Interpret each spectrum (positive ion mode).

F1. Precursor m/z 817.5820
**major (>50%)** 355.2626 [C24H35O2+]
**moderate (15-50%)** 159.1166 [C12H15+], 337.2517 [C24H33O+], 356.2660, 373.2732 [C24H37O3+]
**minor (<15%)** 81.0699 [C6H9+], 95.0854 [C7H11+], 101.0596 [C5H9O2+], 105.0698 [C8H9+], 107.0854 [C8H11+], 109.1011 [C8H13+], 119.0855 [C9H11+], 121.1011 [C9H13+], 133.1012 [C10H13+], 135.1168 [C10H15+], 145.1011 [C11H13+], 147.1167 [C11H15+], 149.1324 [C11H17+], 161.1323 [C12H17+], 173.1324 [C13H17+], 175.1481 [C13H19+], 181.1221 [C11H17O2+], 185.1324 [C14H17+], 193.1223 [C12H17O2+], 195.1379 [C12H19O2+], 199.1481 [C15H19+], 207.1378 [C13H19O2+], 213.1636 [C16H21+], 319.2411 [C24H31+], 338.2551, 374.2766
ID: The ion is C48H81O10+. Class: Steroids and steroid derivatives. Retention time: 237 s.
Chance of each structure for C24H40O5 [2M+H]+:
Muricholic acid, CC(CCC(=O)O)C1CCC2C3C(O)C(O)C4CC(O)CCC4(C)C3CCC12C 30%
none of these 70%

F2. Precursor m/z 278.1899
**major (>50%)** 278.1896 [C20H24N+ (precursor)]
**moderate (15-50%)** 91.0542 [C7H7+ benzyl/tropylium], 105.0699 [C8H9+], 117.0699 [C9H9+], 233.1323 [C18H17+ loss of C2H7N]
**minor (<15%)** 58.0655 [C3H8N+ dimethyliminium], 67.0545, 69.0707, 81.0700, 84.0809 [C5H10N+], 92.0585, 93.0707, 95.0865, 106.0745, 109.1014, 118.0733, 121.1015, 129.0715, 149.0253, 155.0855 [C12H11+], 178.0802, 179.0856 [C14H11+ loss of C6H13N], 191.0856 [C15H11+ loss of C5H13N], 192.0924, 204.0940, 205.1012 [C16H13+ (piece *C=C1c2ccccc2CCc2ccccc21)], 218.1090, 234.1355
ID: Amitriptyline, C20H23N, [M+H]+, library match (level 2). SMILES CN(C)CCC=C1c2ccccc2CCc2ccccc21. Retention time: 239 s.

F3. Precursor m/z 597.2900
**major (>50%)** 464.2831
**moderate (15-50%)** 126.0221 [C2H8NO3S+], 465.2863
**minor (<15%)** 121.1013 [C9H13+], 135.1169 [C10H15+], 147.1172 [C11H15+], 149.1324 [C11H17+], 161.1325 [C12H17+], 175.1482 [C13H19+], 189.1640 [C14H21+], 201.1639 [C15H21+], 208.0639 [C7H14NO4S+], 215.1793 [C16H23+], 321.2565, 337.2514, 339.2682 [C24H35O+], 462.2670 [C22H40NO9+], 463.2694, 466.2854, 482.2937 [C23H48NO5S2+]
ID: Taurochenodeoxycholic acid 3-sulfate, CC(CCC(=O)NCCS(=O)(=O)O)C1CCC2C3C(O)CC4CC(OS(=O)(=O)O)CCC4(C)C3CCC12C or a close isomer (C26H45NO9S2, [M+NH4]+). Class: Steroids and steroid derivatives. Retention time: 240 s.
Chance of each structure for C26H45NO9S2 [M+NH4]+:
Taurochenodeoxycholic acid 3-sulfate, CC(CCC(=O)NCCS(=O)(=O)O)C1CCC2C3C(O)CC4CC(OS(=O)(=O)O)CCC4(C)C3CCC12C 38%
Taurochenodeoxycholic acid 7-sulfate, CC(CCC(=O)NCCS(=O)(=O)O)C1CCC2C3C(OS(=O)(=O)O)CC4CC(O)CCC4(C)C3CCC12C 12%
taurodeoxycholic acid 3-sulfate, CC(CCC(=O)NCCS(=O)(=O)O)C1CCC2C3CCC4CC(OS(=O)(=O)O)CCC4(C)C3CC(O)C12C 9%
none of these 41%

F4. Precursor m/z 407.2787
**major (>50%)** 107.0492 [C7H7O+], 269.0802, 353.2471 [C24H33O2+ loss of 3 H2O], 371.2578 [C24H35O3+ loss of 2 H2O]
**moderate (15-50%)** 95.0855 [C7H11+], 157.1011 [C12H13+], 159.1167 [C12H15+], 179.0339 [C9H7O4+], 241.0855, 297.0748, 315.0852, 335.2362 [C24H31O+ loss of H8O4], 354.2570, 355.2621, 372.2608
**minor (<15%)** 81.0708 [C6H9+], 107.0856 [C8H11+], 119.0857 [C9H11+], 121.1013 [C9H13+], 135.1170 [C10H15+], 145.1014 [C11H13+], 147.1189, 153.0567, 161.1326 [C12H17+], 173.1326 [C13H17+], 175.0390 [C10H7O3+], 185.1327 [C14H17+], 197.0450 [C9H9O5+], 197.1328 [C15H17+], 209.1327 [C16H17+], 211.1517, 245.1539 [C16H21O2+], 271.1685, 317.2263 [C24H29+ loss of H10O5], 337.2509, 389.2693 [C24H37O4+ loss of H2O]
ID: The ion is C24H39O5+. Retention time: 240 s.

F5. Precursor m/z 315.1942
**major (>50%)** 251.1788 [C19H23+ loss of CH2O2 + H2O], 253.1946 [C19H25+ loss of CH2O3], 269.1893 [C19H25O+ loss of CH2O2], 297.1841 [C20H25O2+ loss of H2O]
**moderate (15-50%)** 107.0491 [C7H7O+], 107.0856 [C8H11+], 131.0856 [C10H11+], 133.1013 [C10H13+], 195.1171 [C15H15+], 197.1327 [C15H17+], 209.1326 [C16H17+], 211.1481 [C16H19+], 252.1821, 270.1927, 299.1992, 315.1947 [C20H27O3+ (precursor)]
**minor (<15%)** 81.0699 [C6H9+], 95.0854 [C7H11+], 109.1012 [C8H13+], 121.1013 [C9H13+], 123.1169 [C9H15+], 145.1012 [C11H13+], 147.1168 [C11H15+], 155.0854 [C12H11+], 157.1011 [C12H13+], 159.1167 [C12H15+], 169.1011 [C13H13+], 171.1167 [C13H15+], 173.1325 [C13H17+], 175.1116 [C12H15O+], 179.0339, 183.1168 [C14H15+], 213.1273 [C15H17O+], 269.0798, 271.2048 [C19H27O+ loss of CO2], 298.1872
ID: The ion is C20H27O3+. Retention time: 243 s.

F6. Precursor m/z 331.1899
**major (>50%)** 157.1011 [C12H13+], 203.1067 [C13H15O2+], 239.1791 [C18H23+ loss of C2H4O4], 285.1840 [C19H25O2+ loss of CH2O2], 331.1894 [C20H27O4+ (precursor)]
**moderate (15-50%)** 93.0698 [C7H9+], 95.0854 [C7H11+], 107.0855 [C8H11+], 109.1012 [C8H13+], 117.0698 [C9H9+], 133.1012 [C10H13+], 147.1168 [C11H15+], 153.0909 [C9H13O2+], 155.0854 [C12H11+], 189.0910 [C12H13O2+], 193.1224 [C12H17O2+], 211.1481 [C16H19+], 251.1786 [C19H23+ loss of CH4O4], 267.1736 [C19H23O+ loss of CH2O2 + H2O], 269.1892 [C19H25O+ loss of CH2O3], 286.1875, 287.1993 [C19H27O2+ loss of CO2], 297.1837, 315.1947
**minor (<15%)** 81.0700 [C6H9+], 131.0856 [C10H11+], 143.0855 [C11H11+], 145.1011 [C11H13+], 163.0752 [C10H11O2+], 169.1010 [C13H13+], 183.1170 [C14H15+], 204.1100, 215.1065 [C14H15O2+], 229.1218 [C15H17O2+], 240.1823, 313.1790 [C20H25O3+ loss of H2O]
ID: C20H27O4+; most likely C20H26O4 as [M+H]+. No structure assigned. Retention time: 244 s.
Chance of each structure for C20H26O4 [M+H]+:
CC(C(=O)O)c1ccc2c(c1)CCC1C(C)(C(=O)O)CCCC21C 18%
15-Hydroxy-7-oxodehydroabietic acid, CC(C)(O)c1ccc2c(c1)C(=O)CC1C(C)(C(=O)O)CCCC21C 5%
none of these 77%

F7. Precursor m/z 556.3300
**major (>50%)** 267.2101 [C20H27+], 377.2837 [C27H37O+], 502.2986 [C29H44NO4S+ loss of 3 H2O]
**moderate (15-50%)** 81.0699 [C6H9+], 95.0854 [C7H11+], 107.0855 [C8H11+], 109.1012 [C8H13+], 126.0220 [C2H8NO3S+], 145.1013 [C11H13+], 147.1170 [C11H15+], 157.1011 [C12H13+], 159.1167 [C12H15+], 161.1325 [C12H17+], 171.1192 [C10H19S+], 173.1326 [C13H17+], 185.1326 [C14H17+], 199.1482 [C15H19+], 213.1637 [C16H21+], 251.1793 [C19H23+], 253.1987 [C16H29S+], 268.2133, 279.2097 [C21H27+], 321.2570, 349.2886 [C26H37+], 378.2863, 503.3023, 520.3098 [C29H46NO5S+ loss of 2 H2O]
**minor (<15%)** 119.0857 [C9H11+], 121.1012 [C9H13+], 133.1013 [C10H13+], 135.1169 [C10H15+], 143.0874, 211.1482 [C16H19+], 225.1636 [C17H21+], 239.1791 [C18H23+], 359.2731 [C27H35+]
ID: C29H50NO7S+; most likely C29H49NO7S as [M+H]+. No structure assigned. Class: Steroids and steroid derivatives. Retention time: 246 s.

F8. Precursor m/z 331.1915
**major (>50%)** 285.1843 [C19H25O2+ loss of CH2O2], 287.1997 [C19H27O2+ loss of CO2]
**moderate (15-50%)** 81.0701 [C6H9+], 95.0855 [C7H11+], 107.0856 [C8H11+], 109.1012 [C8H13+], 119.0858 [C9H11+], 121.1012 [C9H13+], 133.1013 [C10H13+], 147.0823, 147.1169 [C11H15+], 157.1031, 163.0751 [C10H11O2+], 193.1255, 203.1066 [C13H15O2+], 239.1790 [C18H23+ loss of C2H4O4], 251.1788 [C19H23+ loss of CH4O4], 267.1736 [C19H23O+ loss of CH2O2 + H2O], 269.1893 [C19H25O+ loss of CH2O3], 286.1870, 297.1843, 313.1797 [C20H25O3+ loss of H2O], 315.1949, 331.1885 [C20H27O4+ (precursor)]
**minor (<15%)** 93.0707 [C7H9+], 105.0709 [C8H9+], 126.0222, 131.0871, 137.0597 [C8H9O2+], 145.1013 [C11H13+], 167.0722, 187.1117 [C13H15O+], 211.1514, 218.1574, 241.1948 [C18H25+ loss of C2H2O4], 268.1816
ID: The ion is C20H27O4+. Retention time: 255 s.

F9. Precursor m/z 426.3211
**major (>50%)** 355.2629 [C24H35O2+ loss of H9NO3]
**moderate (15-50%)** 356.2663, 373.2734 [C24H37O3+ loss of 2 H2O + NH3]
**minor (<15%)** 145.1012 [C11H13+], 147.1168 [C11H15+], 159.1167 [C12H15+], 161.1323 [C12H17+], 199.1483 [C15H19+], 213.1638 [C16H21+], 245.1532, 319.2413, 337.2518 [C24H33O+ loss of H11NO4], 374.2769
ID: [M+NH4]+, C24H40O5, CC(CCC(=O)O)C1CCC2C3C(O)CC4CC(O)CCC4(C)C3CC(O)C12C, cholic acid [level 2]. Retention time: 263 s.

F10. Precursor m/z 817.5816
**major (>50%)** 355.2627 [C24H35O2+], 373.2732 [C24H37O3+]
**moderate (15-50%)** 356.2660, 374.2767
**minor (<15%)** 145.1012 [C11H13+], 159.1166 [C12H15+], 199.1482 [C15H19+], 213.1637 [C16H21+], 245.1530 [C16H21O2+], 319.2411 [C24H31+], 337.2517 [C24H33O+]
ID: The ion is C48H81O10+. Retention time: 264 s.
Chance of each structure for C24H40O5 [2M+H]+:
cholic acid, CC(CCC(=O)O)C1CCC2C3C(O)CC4CC(O)CCC4(C)C3CC(O)C12C 30%
none of these 70%

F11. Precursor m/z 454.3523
**major (>50%)** 95.0853 [C7H11+], 159.1166 [C12H15+], 454.3524 [C26H48NO5+ (precursor)]
**moderate (15-50%)** 81.0699 [C6H9+], 93.0698 [C7H9+], 105.0709 [C8H9+], 107.0866 [C8H11+], 109.1011 [C8H13+], 119.0856 [C9H11+], 121.1013 [C9H13+], 133.1027, 135.1169 [C10H15+], 145.1013 [C11H13+], 147.1173 [C11H15+], 149.1326 [C11H17+], 157.1031, 161.1323 [C12H17+], 163.1483 [C12H19+], 171.1171 [C13H15+], 173.1350, 175.1481 [C13H19+], 185.1324 [C14H17+], 187.1478 [C14H19+], 199.1483 [C15H19+], 355.2626 [C24H35O2+ loss of C2H13NO3], 437.3126, 447.3549
**minor (<15%)** 123.1183, 131.0872, 189.1662, 197.1354, 201.1667, 205.1617, 225.1663, 231.1411, 289.1838
ID: Ion formula probably C26H48NO5+. Retention time: 264 s.
Chance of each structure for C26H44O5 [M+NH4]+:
CCC1C(O)C2C3CCC(C(C)CCC(=O)O)C3(C)CC(O)C2C2(C)CCC(O)CC12 9%
CCOC(=O)CCC(C)C1CCC2C3C(O)C(O)C4CC(O)CCC4(C)C3CCC12C 7%
none of these 84%

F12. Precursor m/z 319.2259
**major (>50%)** 255.2103 [C19H27+ loss of CH2O2 + H2O], 273.2207 [C19H29O+ loss of CH2O2]
**moderate (15-50%)** 109.1026, 123.1169 [C9H15+], 133.1013 [C10H13+], 147.1169 [C11H15+], 151.1118 [C10H15O+], 193.1225 [C12H17O2+], 199.1483 [C15H19+], 256.2137, 274.2241, 301.2152 [C20H29O2+ loss of H2O], 319.2252 [C20H31O3+ (precursor)]
**minor (<15%)** 69.0713, 81.0712, 93.0712 [C7H9+], 95.0868 [C7H11+], 105.0713, 107.0870, 121.1012 [C9H13+], 131.0858 [C10H11+], 135.1168 [C10H15+], 145.1012 [C11H13+], 149.0961 [C10H13O+], 159.1168 [C12H15+], 161.1328 [C12H17+], 163.1115 [C11H15O+], 171.1167 [C13H15+], 173.1326 [C13H17+], 185.1326 [C14H17+], 217.1224 [C14H17O2+], 217.1582 [C15H21O+], 245.1532 [C16H21O2+ loss of C4H10O], 245.2259 [C18H29+ loss of C2H2O3], 263.1635 [C16H23O3+ loss of C4H8], 302.2189
ID: The ion is C20H31O3+. Retention time: 268 s.

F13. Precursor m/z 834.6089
**major (>50%)** 355.2628 [C24H35O2+], 373.2734 [C24H37O3+]
**moderate (15-50%)** 356.2661, 374.2768
**minor (<15%)** 213.1638 [C16H21+], 245.1531 [C16H21O2+], 319.2413 [C24H31+], 337.2518 [C24H33O+], 426.3213 [C24H44NO5+]
ID: Ion formula probably C48H84NO10+. Retention time: 268 s.

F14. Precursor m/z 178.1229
**major (>50%)** 119.0492 [C8H7O+ loss of C3H9N], 178.1226 [C11H16NO+ (precursor)]
**moderate (15-50%)** 58.0655 [C3H8N+]
**minor (<15%)** 57.0339 [C3H5O+], 88.0215, 91.0542 [C7H7+ loss of C4H9NO], 120.0542, 120.0824, 138.0928, 151.0773, 155.9771
ID: The ion is C11H16NO+. Retention time: 272 s.
Chance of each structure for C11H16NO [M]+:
(3-formylphenyl)methyl-trimethylazanium, C[N+](C)(C)Cc1cccc(C=O)c1 23%
(2-formylphenyl)methyl-trimethylazanium, C[N+](C)(C)Cc1ccccc1C=O 23%
trimethyl(phenacyl)azanium, C[N+](C)(C)CC(=O)c1ccccc1 16%
(4-formylphenyl)methyl-trimethylazanium, C[N+](C)(C)Cc1ccc(C=O)cc1 4%
none of these 34%

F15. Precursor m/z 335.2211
**major (>50%)** 121.1012 [C9H13+], 145.1012 [C11H13+], 147.1169 [C11H15+], 163.1116 [C11H15O+], 180.1046, 181.1250, 253.1944 [C19H25+ loss of CH6O4], 271.2051 [C19H27O+ loss of CH2O2 + H2O], 289.2155 [C19H29O2+ loss of CH2O2], 317.2168
**moderate (15-50%)** 81.0708 [C6H9+], 93.0709 [C7H9+], 95.0855 [C7H11+], 105.0699 [C8H9+], 107.0856 [C8H11+], 109.1012 [C8H13+], 119.0856 [C9H11+], 123.0804 [C8H11O+], 123.1169 [C9H15+], 125.0963 [C8H13O+], 133.1013 [C10H13+], 135.0809 [C9H11O+], 135.1186, 159.1189, 161.1329 [C12H17+], 173.1350, 209.1360, 227.1431, 243.2108 [C18H27+ loss of C2H4O4], 254.1982, 272.2089, 290.2191, 299.1994 [C20H27O2+ loss of 2 H2O], 319.2441
**minor (<15%)** 149.1329 [C11H17+], 151.1139
ID: C20H31O4+; most likely C20H30O4 as [M+H]+. No structure assigned. Retention time: 273 s.
Chance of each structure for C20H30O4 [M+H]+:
C=CC1(C)CC(O)C2(CCC3C(C)(C(=O)O)CCCC3(C)C2=O)C1 13%
CC1(C(=O)O)CCCC2(C)C3CCC4CC3(CCC12)CC4C(=O)O 6%
CC(C)C1=CC23CCC4C(C)(C(=O)O)CCCC4(C)C2CC1OO3 5%
CC1C(=O)C23CCC4C(C)(C(=O)O)CCCC4(C)C2(O)CCC1C3 4%
Agathic acid, C=C1CCC2C(C)(C(=O)O)CCCC2(C)C1CCC(C)=CC(=O)O 3%
none of these 69%

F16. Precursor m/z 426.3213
**major (>50%)** 355.2628 [C24H35O2+ loss of H9NO3], 373.2733 [C24H37O3+ loss of 2 H2O + NH3]
**moderate (15-50%)** 356.2661, 374.2768
**minor (<15%)** 107.0855 [C8H11+], 133.1012 [C10H13+], 145.1012 [C11H13+], 147.1168 [C11H15+], 159.1166 [C12H15+], 161.1323 [C12H17+], 199.1481 [C15H19+], 213.1637 [C16H21+], 245.1532, 247.1686, 319.2412, 337.2517 [C24H33O+ loss of H11NO4]
ID: Neutral formula C24H40O5 ([M+NH4]+); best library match cholic acid, SMILES CC(CCC(=O)O)C1CCC2C3C(O)CC4CC(O)CCC4(C)C3CC(O)C12C. Retention time: 274 s.

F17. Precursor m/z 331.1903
**major (>50%)** 331.1894 [C20H27O4+ (precursor)]
**moderate (15-50%)** 81.0699 [C6H9+], 95.0855 [C7H11+], 107.0856 [C8H11+], 109.1013 [C8H13+], 121.1012 [C9H13+], 126.0235, 163.0754 [C10H11O2+], 203.1068 [C13H15O2+], 239.1790 [C18H23+ loss of C2H4O4], 267.1740 [C19H23O+ loss of CH2O2 + H2O], 269.1895 [C19H25O+ loss of CH2O3], 279.2323, 285.1842 [C19H25O2+ loss of CH2O2]
**minor (<15%)** 67.0550 [C5H7+], 69.0707 [C5H9+], 93.0698 [C7H9+], 105.0709 [C8H9+], 119.0857 [C9H11+], 123.1185, 131.0875, 133.1015 [C10H13+], 135.1186, 145.1030, 147.0824, 147.1169 [C11H15+], 157.1010 [C12H13+], 159.1187, 173.1179 [C9H17O3+], 177.0913 [C11H13O2+], 193.1226 [C12H17O2+], 215.1101, 286.1880, 287.2000 [C19H27O2+ loss of CO2], 313.1790 [C20H25O3+ loss of H2O], 315.1945
ID: C20H27O4+; most likely C20H26O4 as [M+H]+. No structure assigned. Retention time: 274 s.

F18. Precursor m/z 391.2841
**major (>50%)** 355.2628 [C24H35O2+ loss of 2 H2O]
**moderate (15-50%)** 133.1013 [C10H13+], 147.1169 [C11H15+], 149.0233 [C8H5O3+], 159.1167 [C12H15+], 161.1324 [C12H17+], 213.1638 [C16H21+], 356.2651, 373.2733 [C24H37O3+ loss of H2O]
**minor (<15%)** 81.0700 [C6H9+], 93.0699 [C7H9+], 95.0854 [C7H11+], 105.0698 [C8H9+], 107.0855 [C8H11+], 109.1012 [C8H13+], 119.0856 [C9H11+], 121.1012 [C9H13+], 131.0856 [C10H11+], 135.1169 [C10H15+], 145.1012 [C11H13+], 149.1325 [C11H17+], 173.1326 [C13H17+], 175.1481 [C13H19+], 179.0338 [C9H7O4+], 185.1326 [C14H17+], 199.1483 [C15H19+], 207.1380 [C13H19O2+], 215.1793 [C16H23+], 227.1791 [C17H23+], 231.1740 [C16H23O+], 245.1533 [C16H21O2+], 247.1688 [C16H23O2+], 299.0904, 319.2413 [C24H31+ loss of H8O4], 337.2517 [C24H33O+ loss of 3 H2O], 374.2768
ID: The ion is C24H39O4+. Retention time: 276 s.

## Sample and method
Organism: Mus musculus
Acquired on: Q Exactive
Preparation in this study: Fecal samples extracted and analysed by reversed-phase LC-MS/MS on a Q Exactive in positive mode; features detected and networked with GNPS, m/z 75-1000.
Sample metadata: material: feces; method: RPLC positive mode Q Exactive; genotype: Ldlr knockout; medium: high-fat diet; time: age 13 weeks; health: obstructive sleep apnea model; treatment: intermittent hypoxia and hypercapnia
Project: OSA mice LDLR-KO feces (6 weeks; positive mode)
